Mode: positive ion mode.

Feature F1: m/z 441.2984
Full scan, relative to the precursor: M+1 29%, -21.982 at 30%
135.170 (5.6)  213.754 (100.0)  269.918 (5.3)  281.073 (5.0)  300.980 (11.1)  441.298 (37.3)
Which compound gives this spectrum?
Not annotated. RT = 0.9 min CE 40.

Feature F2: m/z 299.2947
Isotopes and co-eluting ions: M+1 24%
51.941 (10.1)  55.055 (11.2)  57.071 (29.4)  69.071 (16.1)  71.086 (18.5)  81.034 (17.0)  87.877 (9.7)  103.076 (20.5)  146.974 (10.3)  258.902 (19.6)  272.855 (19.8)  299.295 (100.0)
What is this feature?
C19H39O2+; most likely C19H38O2 as [M+H]+. No structure assigned. Estimated probability 0.93. RT = 1.1 min CE 40.
Candidates for C19H38O2 [M+H]+, with the chance of each: 0.22 Methyl stearate, CCCCCCCCCCCCCCCCCC(=O)OC; 0.17 pristanate, CC(C)CCCC(C)CCCC(C)CCCC(C)C(=O)O; 0.06 FA 19:0, CCCCCCCCCCCCCCCCCCC(=O)O; 0.55 other
Assigned peaks: 55.055 C4H7+; 57.071 C4H9+; 69.071 C5H9+; 71.086 C5H11+; 103.076 C5H11O2+; 299.295 precursor

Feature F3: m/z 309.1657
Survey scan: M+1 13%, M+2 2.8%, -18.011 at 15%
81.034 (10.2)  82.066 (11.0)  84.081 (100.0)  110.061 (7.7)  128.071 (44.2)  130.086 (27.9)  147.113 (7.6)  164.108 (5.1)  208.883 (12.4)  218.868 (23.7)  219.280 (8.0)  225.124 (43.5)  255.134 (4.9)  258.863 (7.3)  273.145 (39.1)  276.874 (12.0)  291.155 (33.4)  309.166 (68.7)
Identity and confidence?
C12H24N2O7, [M+H]+: fructosyl-lysine or an isomer (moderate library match). NC(CCCCNCC(=O)C(O)C(O)C(O)CO)C(=O)O. (Carboxylic acids and derivatives). RT = 1.2 min CE 40.
Assigned peaks: 81.034 C5H5O+; 82.066 C5H8N+; 84.081 C5H10N+; 110.061 C6H8NO+; 128.071 C6H10NO2+; 130.086 C6H12NO2+; 147.113 C6H15N2O2+; 164.108 C10H14NO+; 225.124 C11H17N2O3+ (CH8O4 lost); 273.145 C12H21N2O5+ (2 H2O lost); 291.155 C12H23N2O6+ (H2O lost); 309.166 precursor

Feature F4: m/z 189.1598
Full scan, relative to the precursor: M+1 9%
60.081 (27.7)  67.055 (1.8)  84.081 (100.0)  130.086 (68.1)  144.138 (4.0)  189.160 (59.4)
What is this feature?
Composition C9H21N2O2+; not identified further. Class: Carboxylic acids and derivatives. Estimated probability 1.00. RT = 1.2 min CE 40.
Assigned peaks: 60.081 C3H10N+; 84.081 C5H10N+; 130.086 C6H12NO2+ (C3H9N lost); 189.160 precursor

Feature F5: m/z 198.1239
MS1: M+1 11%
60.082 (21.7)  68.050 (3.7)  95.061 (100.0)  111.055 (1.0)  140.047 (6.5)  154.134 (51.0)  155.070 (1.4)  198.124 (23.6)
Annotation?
Composition C9H16N3O2+; not identified further. Class: Carboxylic acids and derivatives. Estimated probability 1.00. RT = 1.3 min CE 40.
Assigned peaks: 60.082 C3H10N+; 95.061 C5H7N2+; 140.047 C5H6N3O2+ (C4H10 lost); 154.134 C8H16N3+ (CO2 lost); 198.124 precursor

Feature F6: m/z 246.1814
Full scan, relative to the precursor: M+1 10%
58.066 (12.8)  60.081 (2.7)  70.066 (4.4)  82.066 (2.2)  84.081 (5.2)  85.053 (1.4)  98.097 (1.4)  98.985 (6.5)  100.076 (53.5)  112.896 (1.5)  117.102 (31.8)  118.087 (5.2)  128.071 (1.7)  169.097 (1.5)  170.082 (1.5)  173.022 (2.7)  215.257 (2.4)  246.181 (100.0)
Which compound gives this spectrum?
Composition C11H24N3O3+; not identified further. Class: Carboxylic acids and derivatives. Estimated probability 1.00. RT = 1.3 min CE 40.
Candidates for C11H24N3O3 [M]+, with the chance of each: 0.22 C[N+](C)(C)CC(=O)NCCCCC(N)C(=O)O; 0.12 C[N+](C)(C)CC(=O)NC(CCCCN)C(=O)O (in silico); 0.66 other
Assigned peaks: 58.066 C3H8N+; 60.081 C3H10N+; 70.066 C4H8N+; 82.066 C5H8N+; 84.081 C5H10N+; 100.076 C5H10NO+; 117.102 C5H13N2O+; 118.087 C5H12NO2+; 246.181 precursor

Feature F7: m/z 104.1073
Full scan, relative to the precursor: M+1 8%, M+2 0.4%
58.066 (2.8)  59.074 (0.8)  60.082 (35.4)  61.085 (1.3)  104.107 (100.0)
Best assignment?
Composition C5H14NO+; not identified further. Class: Organonitrogen compounds. Possibly formed in the source. Estimated probability 1.00. RT = 1.3 min CE 40.
Assigned peaks: 58.066 C3H8N+ (C2H6O lost); 60.082 C3H10N+ (C2H4O lost); 104.107 precursor

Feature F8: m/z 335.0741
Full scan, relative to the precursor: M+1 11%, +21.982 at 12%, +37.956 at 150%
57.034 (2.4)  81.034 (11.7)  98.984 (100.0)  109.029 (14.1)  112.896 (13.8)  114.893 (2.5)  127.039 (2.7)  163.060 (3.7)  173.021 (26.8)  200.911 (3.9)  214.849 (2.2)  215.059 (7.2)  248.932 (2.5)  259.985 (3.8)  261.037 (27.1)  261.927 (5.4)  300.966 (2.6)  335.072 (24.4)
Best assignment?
C9H20O11P+; most likely C9H19O11P as [M+H]+. No structure assigned. Class: Glycerophospholipids. Estimated probability 0.98. RT = 1.3 min CE 40.
Candidates for C9H19O11P [M+H]+, with the chance of each: 0.39 Glycerylphosphoinositol, O=P(O)(OCC(O)CO)OC1C(O)C(O)C(O)C(O)C1O; 0.04 O=P(O)(OCC(O)CO)OC1OC(CO)C(O)C(O)C1O; 0.03 O=P(O)(OC(CO)CO)OC1C(O)C(O)C(O)C(O)C1O (in silico); 0.54 other
Assigned peaks: 81.034 C5H5O+; 98.984 H4O4P+; 109.029 C6H5O2+; 173.021 C3H10O6P+; 261.037 C6H14O9P+ (C3H6O2 lost); 335.072 precursor

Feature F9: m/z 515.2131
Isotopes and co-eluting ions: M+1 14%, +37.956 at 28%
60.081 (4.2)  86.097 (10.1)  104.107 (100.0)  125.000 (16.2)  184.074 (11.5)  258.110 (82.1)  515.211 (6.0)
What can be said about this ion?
Composition C16H41N2O12P2+; not identified further. Class: Glycerophospholipids. Estimated probability 0.96. RT = 1.3 min CE 40.
Assigned peaks: 60.081 C3H10N+; 86.097 C5H12N+; 104.107 C5H14NO+; 125.000 C2H6O4P+; 184.074 C5H15NO4P+; 258.110 C8H21NO6P+; 515.211 precursor

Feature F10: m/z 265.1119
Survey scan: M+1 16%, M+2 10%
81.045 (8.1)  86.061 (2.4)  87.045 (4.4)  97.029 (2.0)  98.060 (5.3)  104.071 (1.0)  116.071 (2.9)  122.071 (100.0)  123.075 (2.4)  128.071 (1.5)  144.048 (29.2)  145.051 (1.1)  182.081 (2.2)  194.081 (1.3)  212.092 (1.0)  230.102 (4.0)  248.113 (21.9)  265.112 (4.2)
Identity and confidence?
Composition C12H17N4OS+; not identified further. Class: Diazines. Estimated probability 1.00. RT = 1.4 min CE 40.
Assigned peaks: 81.045 C4H5N2+; 98.060 C5H8NO+; 122.071 C6H8N3+; 144.048 C6H10NOS+; 265.112 precursor

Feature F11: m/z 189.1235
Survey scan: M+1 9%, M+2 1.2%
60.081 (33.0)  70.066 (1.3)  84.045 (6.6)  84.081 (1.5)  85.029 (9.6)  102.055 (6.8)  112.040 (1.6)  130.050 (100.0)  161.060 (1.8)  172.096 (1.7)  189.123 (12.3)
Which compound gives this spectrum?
Composition C8H17N2O3+; not identified further. Estimated probability 1.00. RT = 1.4 min CE 40.
Candidates, with the chance of each: 0.30 DIBOA tetrahexose, C[N+](C)(C)C(CCC(N)=O)C(=O)[O-] as [M]+; 0.04 C[N+](C)(C)CC(CC(N)=O)C(=O)O as [M]+ (in silico); 0.66 other
Assigned peaks: 60.081 C3H10N+; 84.045 C4H6NO+; 85.029 C4H5O2+; 102.055 C4H8NO2+ (C4H9NO lost); 130.050 C5H8NO3+ (C3H9N lost); 189.123 precursor

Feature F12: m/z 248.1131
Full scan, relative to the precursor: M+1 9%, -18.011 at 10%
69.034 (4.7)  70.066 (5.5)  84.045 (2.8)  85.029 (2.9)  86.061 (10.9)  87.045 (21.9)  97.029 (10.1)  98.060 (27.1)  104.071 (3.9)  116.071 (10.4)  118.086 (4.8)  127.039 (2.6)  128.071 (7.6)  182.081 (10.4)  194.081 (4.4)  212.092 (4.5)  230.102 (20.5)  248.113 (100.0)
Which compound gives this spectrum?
Composition C10H18NO6+; not identified further. Class: Carboxylic acids and derivatives. Estimated probability 1.00. RT = 1.4 min CE 40.
Assigned peaks: 69.034 C4H5O+; 70.066 C4H8N+; 84.045 C4H6NO+; 85.029 C4H5O2+; 86.061 C4H8NO+; 87.045 C4H7O2+; 97.029 C5H5O2+; 98.060 C5H8NO+; 104.071 C4H10NO2+; 116.071 C5H10NO2+; 118.086 C5H12NO2+; 127.039 C6H7O3+; 128.071 C6H10NO2+; 182.081 C9H12NO3+ (CH6O3 lost); 194.081 C10H12NO3+ (3 H2O lost); 212.092 C10H14NO4+ (2 H2O lost); 230.102 C10H16NO5+ (H2O lost); 248.113 precursor

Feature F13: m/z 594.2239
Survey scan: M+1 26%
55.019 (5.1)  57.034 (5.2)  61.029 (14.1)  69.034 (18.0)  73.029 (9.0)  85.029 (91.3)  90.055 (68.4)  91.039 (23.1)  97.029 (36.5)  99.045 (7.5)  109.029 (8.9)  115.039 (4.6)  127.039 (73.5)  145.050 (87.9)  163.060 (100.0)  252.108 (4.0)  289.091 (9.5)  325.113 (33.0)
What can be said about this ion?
Composition C21H40NO18+; not identified further. Class: Organooxygen compounds. Estimated probability 0.93. RT = 1.4 min CE 40.
Assigned peaks: 55.019 C3H3O+; 57.034 C3H5O+; 61.029 C2H5O2+; 69.034 C4H5O+; 73.029 C3H5O2+; 85.029 C4H5O2+; 91.039 C3H7O3+; 97.029 C5H5O2+; 99.045 C5H7O2+; 109.029 C6H5O2+; 115.039 C5H7O3+; 127.039 C6H7O3+; 145.050 C6H9O4+; 163.060 C6H11O5+; 325.113 C12H21O10+

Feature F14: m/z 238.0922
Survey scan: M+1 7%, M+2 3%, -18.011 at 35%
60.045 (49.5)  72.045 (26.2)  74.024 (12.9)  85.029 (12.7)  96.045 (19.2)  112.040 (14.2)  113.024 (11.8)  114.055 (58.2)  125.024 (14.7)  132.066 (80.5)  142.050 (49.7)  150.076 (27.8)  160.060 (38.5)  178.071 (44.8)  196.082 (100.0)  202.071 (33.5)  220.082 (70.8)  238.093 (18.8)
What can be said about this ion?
C8H16NO7+; most likely C8H15NO7 as [M+H]+. No structure assigned. Class: Carboxylic acids and derivatives. Estimated probability 1.00. RT = 1.4 min CE 40.
Candidates for C8H15NO7 [M+H]+, with the chance of each: 0.27 N-acetyl-glucosaminic acid, CC(=O)NC(C(=O)O)C(O)C(O)C(O)CO; 0.04 CC(=O)OC(C(N)C(=O)O)C(O)C(O)CO (in silico); 0.04 CC(=O)OC(C(O)CO)C(O)C(N)C(=O)O (in silico); 0.65 other
Assigned peaks: 60.045 C2H6NO+; 72.045 C3H6NO+; 74.024 C2H4NO2+; 85.029 C4H5O2+; 96.045 C5H6NO+; 112.040 C5H6NO2+; 113.024 C5H5O3+; 114.055 C5H8NO2+; 125.024 C6H5O3+; 132.066 C5H10NO3+; 142.050 C6H8NO3+ (C2H8O4 lost); 150.076 C5H12NO4+ (C3H4O3 lost); 160.060 C6H10NO4+ (C2H6O3 lost); 178.071 C6H12NO5+ (C2H4O2 lost); 196.082 C6H14NO6+ (C2H2O lost); 202.071 C8H12NO5+ (2 H2O lost); 220.082 C8H14NO6+ (H2O lost); 238.093 precursor

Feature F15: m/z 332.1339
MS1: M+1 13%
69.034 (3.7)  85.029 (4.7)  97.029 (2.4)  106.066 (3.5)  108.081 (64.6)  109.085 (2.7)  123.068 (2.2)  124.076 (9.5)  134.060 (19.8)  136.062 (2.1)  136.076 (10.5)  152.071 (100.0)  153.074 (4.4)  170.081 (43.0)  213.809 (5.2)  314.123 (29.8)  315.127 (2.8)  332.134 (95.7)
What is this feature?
Composition C14H22NO8+; not identified further. Class: Pyridines and derivatives. Estimated probability 1.00. RT = 1.4 min CE 40.
Assigned peaks: 85.029 C4H5O2+; 108.081 C7H10N+; 124.076 C7H10NO+; 134.060 C8H8NO+; 136.076 C8H10NO+; 152.071 C8H10NO2+; 170.081 C8H12NO3+; 314.123 C14H20NO7+ (H2O lost); 332.134 precursor

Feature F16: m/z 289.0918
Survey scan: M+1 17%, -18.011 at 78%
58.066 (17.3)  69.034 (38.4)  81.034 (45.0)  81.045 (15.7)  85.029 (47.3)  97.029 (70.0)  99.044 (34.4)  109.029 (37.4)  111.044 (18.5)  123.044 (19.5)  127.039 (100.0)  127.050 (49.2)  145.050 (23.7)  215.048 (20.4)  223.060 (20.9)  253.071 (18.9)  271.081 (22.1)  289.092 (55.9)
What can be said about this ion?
Composition C12H17O8+; not identified further. Estimated probability 1.00. RT = 1.4 min CE 40.
Assigned peaks: 69.034 C4H5O+; 81.034 C5H5O+; 85.029 C4H5O2+; 97.029 C5H5O2+; 99.044 C5H7O2+; 109.029 C6H5O2+; 111.044 C6H7O2+; 123.044 C7H7O2+; 127.039 C6H7O3+; 145.050 C6H9O4+; 223.060 C11H11O5+ (CH6O3 lost); 253.071 C12H13O6+ (2 H2O lost); 289.092 precursor

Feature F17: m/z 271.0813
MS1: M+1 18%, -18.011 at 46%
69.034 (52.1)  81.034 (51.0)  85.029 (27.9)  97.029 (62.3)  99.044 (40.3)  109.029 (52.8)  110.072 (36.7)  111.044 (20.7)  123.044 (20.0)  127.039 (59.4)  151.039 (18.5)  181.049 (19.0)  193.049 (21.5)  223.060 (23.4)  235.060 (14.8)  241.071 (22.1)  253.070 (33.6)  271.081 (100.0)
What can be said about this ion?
Composition C12H15O7+; not identified further. Estimated probability 0.99. RT = 1.4 min CE 40.
Assigned peaks: 69.034 C4H5O+; 81.034 C5H5O+; 85.029 C4H5O2+; 97.029 C5H5O2+; 99.044 C5H7O2+; 109.029 C6H5O2+; 111.044 C6H7O2+; 123.044 C7H7O2+; 127.039 C6H7O3+; 151.039 C8H7O3+; 181.049 C9H9O4+ (C3H6O3 lost); 193.049 C10H9O4+ (C2H6O3 lost); 223.060 C11H11O5+ (CH4O2 lost); 235.060 C12H11O5+ (2 H2O lost); 241.071 C11H13O6+ (CH2O lost); 271.081 precursor

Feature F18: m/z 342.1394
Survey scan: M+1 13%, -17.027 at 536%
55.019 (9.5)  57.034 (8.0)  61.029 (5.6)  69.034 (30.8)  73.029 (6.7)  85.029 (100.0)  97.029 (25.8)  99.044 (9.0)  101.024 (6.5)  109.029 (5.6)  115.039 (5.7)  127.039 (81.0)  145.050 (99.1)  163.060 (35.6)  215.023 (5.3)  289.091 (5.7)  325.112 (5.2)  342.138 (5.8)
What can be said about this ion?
C12H24NO10+; most likely C12H20O10 as [M+NH4]+. No structure assigned. Estimated probability 0.97. RT = 1.4 min CE 40.
Candidates for C12H20O10 [M+NH4]+, with the chance of each: 0.11 bis-fructose 2',1:2,1'-dianhydride, OCC1OC2(COC3(CO2)OC(CO)C(O)C3O)C(O)C1O; 0.10 OCC1OC(O)C(O)C(O)C1OC1OC2COC(C2O)C1O; 0.10 OCC1OC2OCC3(OCC(O)C(O)C3O)OC2C(O)C1O; 0.10 OCC1OC2OC3C(OC(CO)C(O)C3O)OC2C(O)C1O; 0.09 OCC1OC2OCC3(OC(CO)C(O)C3O)OC2C(O)C1O; 0.50 other
Assigned peaks: 55.019 C3H3O+; 57.034 C3H5O+; 61.029 C2H5O2+; 69.034 C4H5O+; 73.029 C3H5O2+; 85.029 C4H5O2+; 97.029 C5H5O2+; 99.044 C5H7O2+; 101.024 C4H5O3+; 109.029 C6H5O2+; 115.039 C5H7O3+; 127.039 C6H7O3+; 145.050 C6H9O4+; 163.060 C6H11O5+; 342.138 precursor

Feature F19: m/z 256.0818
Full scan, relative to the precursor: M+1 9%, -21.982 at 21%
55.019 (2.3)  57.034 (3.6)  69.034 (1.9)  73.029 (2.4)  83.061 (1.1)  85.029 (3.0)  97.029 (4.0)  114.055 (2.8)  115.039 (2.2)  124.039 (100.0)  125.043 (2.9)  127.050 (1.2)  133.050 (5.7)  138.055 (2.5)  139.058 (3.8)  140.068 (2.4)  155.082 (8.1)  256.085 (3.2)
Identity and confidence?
Composition C11H14NO6+; not identified further. Estimated probability 0.99. RT = 1.4 min CE 40.
Assigned peaks: 97.029 C5H5O2+; 124.039 C6H6NO2+; 133.050 C5H9O4+; 256.085 precursor

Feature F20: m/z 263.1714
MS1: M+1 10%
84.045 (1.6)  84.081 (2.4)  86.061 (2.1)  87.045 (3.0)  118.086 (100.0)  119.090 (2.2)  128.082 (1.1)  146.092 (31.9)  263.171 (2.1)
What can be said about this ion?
Formula C10H22N4O4 ([M+H]+), rings plus double bonds: 2. No structure assigned. RT = 1.4 min CE 40.
Assigned peaks: 118.086 C5H12NO2+; 146.092 C5H12N3O2+; 263.171 precursor

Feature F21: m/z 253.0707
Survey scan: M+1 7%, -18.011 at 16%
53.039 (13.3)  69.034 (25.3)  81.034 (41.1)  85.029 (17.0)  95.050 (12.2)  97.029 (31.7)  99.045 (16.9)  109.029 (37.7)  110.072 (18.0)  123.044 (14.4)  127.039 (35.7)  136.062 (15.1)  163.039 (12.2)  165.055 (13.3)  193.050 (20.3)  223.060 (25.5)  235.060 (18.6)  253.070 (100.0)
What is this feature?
Composition C12H13O6+; not identified further. Estimated probability 0.96. RT = 1.4 min CE 40.
Assigned peaks: 53.039 C4H5+; 69.034 C4H5O+; 81.034 C5H5O+; 85.029 C4H5O2+; 95.050 C6H7O+; 97.029 C5H5O2+; 99.045 C5H7O2+; 109.029 C6H5O2+; 123.044 C7H7O2+; 127.039 C6H7O3+; 163.039 C9H7O3+ (C3H6O3 lost); 165.055 C9H9O3+ (C3H4O3 lost); 193.050 C10H9O4+ (C2H4O2 lost); 223.060 C11H11O5+ (CH2O lost); 235.060 C12H11O5+ (H2O lost); 253.070 precursor

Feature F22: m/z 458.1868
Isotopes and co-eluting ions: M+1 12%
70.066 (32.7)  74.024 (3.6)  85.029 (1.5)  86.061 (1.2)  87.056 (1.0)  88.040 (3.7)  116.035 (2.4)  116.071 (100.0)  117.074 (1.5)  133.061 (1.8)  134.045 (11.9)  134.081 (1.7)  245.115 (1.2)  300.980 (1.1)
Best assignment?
Composition C17H32NO13+; not identified further. Estimated probability 0.97. RT = 1.4 min CE 40.
Assigned peaks: 70.066 C4H8N+; 116.071 C5H10NO2+; 134.045 C4H8NO4+

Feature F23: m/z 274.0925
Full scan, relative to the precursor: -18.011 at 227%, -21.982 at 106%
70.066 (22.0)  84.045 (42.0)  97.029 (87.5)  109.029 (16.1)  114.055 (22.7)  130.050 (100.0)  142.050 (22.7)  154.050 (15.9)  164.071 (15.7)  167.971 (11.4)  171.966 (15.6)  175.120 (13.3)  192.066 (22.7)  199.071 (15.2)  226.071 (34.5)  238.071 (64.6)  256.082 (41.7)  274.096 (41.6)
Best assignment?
Composition C11H16NO7+; not identified further. Class: Carboxylic acids and derivatives. Estimated probability 0.99. RT = 1.5 min CE 40.
Candidates for C11H17NO8 [M+H-H2O]+, with the chance of each: 0.12 N-Fructosyl pyroglutamate, O=C(O)C1CCC(=O)N1CC1(O)OC(CO)C(O)C1O; 0.07 O=C(O)C1CCC(=O)N1CC1(O)OCC(O)C(O)C1O; 0.04 O=C(CN1C(=O)CCC1C(=O)O)C(O)C(O)C(O)CO; 0.77 other
Assigned peaks: 70.066 C4H8N+; 84.045 C4H6NO+; 97.029 C5H5O2+; 109.029 C6H5O2+; 114.055 C5H8NO2+; 130.050 C5H8NO3+; 142.050 C6H8NO3+; 154.050 C7H8NO3+; 164.071 C9H10NO2+; 192.066 C10H10NO3+ (CH6O4 lost); 226.071 C10H12NO5+ (CH4O2 lost); 238.071 C11H12NO5+ (2 H2O lost); 256.082 C11H14NO6+ (H2O lost)

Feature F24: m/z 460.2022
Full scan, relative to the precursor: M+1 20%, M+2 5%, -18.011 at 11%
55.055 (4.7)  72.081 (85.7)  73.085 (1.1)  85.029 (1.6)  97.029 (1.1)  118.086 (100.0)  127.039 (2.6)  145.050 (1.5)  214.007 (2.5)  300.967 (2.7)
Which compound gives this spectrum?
Best ion formula, uncertain: C17H34NO13+. Another ion of the same compound would help confirm this. Estimated probability 0.65. RT = 1.5 min CE 40.
Assigned peaks: 55.055 C4H7+; 72.081 C4H10N+; 118.086 C5H12NO2+

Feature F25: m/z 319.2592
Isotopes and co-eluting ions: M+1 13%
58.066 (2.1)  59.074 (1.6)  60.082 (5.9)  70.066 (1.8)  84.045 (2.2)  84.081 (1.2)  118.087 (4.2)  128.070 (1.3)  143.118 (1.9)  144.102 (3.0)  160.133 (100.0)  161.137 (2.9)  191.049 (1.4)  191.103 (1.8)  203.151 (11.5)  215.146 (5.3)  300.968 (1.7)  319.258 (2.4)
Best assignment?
Composition C16H35N2O4+; not identified further. Estimated probability 0.94. RT = 1.5 min CE 40.
Assigned peaks: 60.082 C3H10N+; 118.087 C5H12NO2+; 160.133 C8H18NO2+; 319.258 precursor

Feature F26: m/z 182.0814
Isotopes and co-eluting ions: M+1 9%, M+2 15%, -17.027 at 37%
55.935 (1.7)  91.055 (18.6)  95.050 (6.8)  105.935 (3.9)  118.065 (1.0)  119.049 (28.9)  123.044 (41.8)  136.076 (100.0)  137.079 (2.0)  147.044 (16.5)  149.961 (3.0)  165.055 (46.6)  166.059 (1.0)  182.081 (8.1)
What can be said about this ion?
Composition C9H12NO3+; not identified further. Class: Carboxylic acids and derivatives. Estimated probability 1.00. RT = 1.5 min CE 40.
Assigned peaks: 91.055 C7H7+ (C2H5NO3 lost); 95.050 C6H7O+ (C3H5NO2 lost); 119.049 C8H7O+ (CH5NO2 lost); 123.044 C7H7O2+ (C2H5NO lost); 136.076 C8H10NO+ (CH2O2 lost); 147.044 C9H7O2+ (H2O + NH3 lost); 165.055 C9H9O3+ (NH3 lost); 182.081 precursor

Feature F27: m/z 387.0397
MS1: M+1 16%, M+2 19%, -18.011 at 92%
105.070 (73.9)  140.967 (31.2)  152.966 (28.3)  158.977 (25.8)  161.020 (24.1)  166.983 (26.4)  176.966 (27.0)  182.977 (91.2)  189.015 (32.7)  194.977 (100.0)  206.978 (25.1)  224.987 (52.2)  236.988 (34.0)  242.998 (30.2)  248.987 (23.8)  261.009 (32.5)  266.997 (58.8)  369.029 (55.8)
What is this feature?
Precursor ion composition C15H17O8P2+; no structure assigned. RT = 1.6 min CE 40.
Assigned peaks: 105.070 C8H9+; 224.987 C9H7O3P2+; 236.988 C10H7O3P2+; 242.998 C9H9O4P2+; 248.987 C11H7O3P2+; 261.009 C9H11O5P2+; 266.997 C11H9O4P2+; 369.029 C15H15O7P2+ (H2O lost)

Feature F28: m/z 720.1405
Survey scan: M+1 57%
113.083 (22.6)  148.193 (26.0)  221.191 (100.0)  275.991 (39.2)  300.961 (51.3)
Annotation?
No confident match or formula. RT = 1.7 min CE 40.

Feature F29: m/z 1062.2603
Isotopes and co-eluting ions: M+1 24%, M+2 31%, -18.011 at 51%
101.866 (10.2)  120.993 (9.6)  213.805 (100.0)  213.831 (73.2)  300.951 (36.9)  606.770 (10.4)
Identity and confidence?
Not annotated. RT = 1.8 min CE 40.

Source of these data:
Sample origin: Triticum aestivum
Instrument: Thermo Q Exactive HF-X Orbitrap
Extract: 80% methanol
Strain: Zhoumai 22
Method: positive polarity, C18
Material: grain
Run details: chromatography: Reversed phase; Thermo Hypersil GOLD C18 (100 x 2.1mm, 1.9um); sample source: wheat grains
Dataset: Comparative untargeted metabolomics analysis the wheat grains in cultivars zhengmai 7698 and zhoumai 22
